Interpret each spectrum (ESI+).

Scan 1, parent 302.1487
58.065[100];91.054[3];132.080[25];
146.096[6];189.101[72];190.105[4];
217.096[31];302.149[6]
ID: Best ion formula, uncertain: C16H20N3O3+. Confidence 0.74. Elutes at 4.6 min.
Peak assignments: 302.149 = C16H20N3O3+ (precursor) | 217.096 = C12H13N2O2+ loss of C4H7NO | 189.101 = C11H13N2O+ | 146.096 = C10H12N+ | 132.080 = C9H10N+ | 58.065 = C3H8N+

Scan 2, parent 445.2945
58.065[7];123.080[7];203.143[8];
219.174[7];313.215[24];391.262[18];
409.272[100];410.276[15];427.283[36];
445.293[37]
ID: Ion formula C27H41O5+; adduct and structure open. Confidence 1.00. Elutes at 4.6 min.
Peak assignments: 445.293 = C27H41O5+ (precursor) | 427.283 = C27H39O4+ loss of H2O | 409.272 = C27H37O3+ loss of 2 H2O | 391.262 = C27H35O2+ loss of 3 H2O | 313.215 = C21H29O2+ | 219.174 = C15H23O+ | 203.143 = C14H19O+ | 123.080 = C8H11O+

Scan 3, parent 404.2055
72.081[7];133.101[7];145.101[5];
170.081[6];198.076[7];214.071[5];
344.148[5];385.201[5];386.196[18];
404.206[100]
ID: Likely formula C22H29NO6 ([M+H]+, ion C22H30NO6+). Confidence 0.84. Elutes at 4.6 min.
Peak assignments: 404.206 = C22H30NO6+ (precursor) | 386.196 = C22H28NO5+ loss of H2O | 344.148 = C19H22NO5+ loss of C3H8O | 214.071 = C9H12NO5+ | 198.076 = C9H12NO4+ | 170.081 = C8H12NO3+ | 145.101 = C11H13+ | 133.101 = C10H13+ | 72.081 = C4H10N+

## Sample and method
Organism: Alternaria
Mass spectrometer: Q Exactive
Preparation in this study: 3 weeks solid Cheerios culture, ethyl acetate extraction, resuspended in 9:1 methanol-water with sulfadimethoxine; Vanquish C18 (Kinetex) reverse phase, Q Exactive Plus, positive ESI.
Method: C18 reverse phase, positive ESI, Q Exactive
Time: 3 weeks
Extract: ethyl acetate
Material: fungal culture extract
Study: Chemical and Genetic Fungal Diversity
Keywords: LCMS, ALTERNARIA
Repository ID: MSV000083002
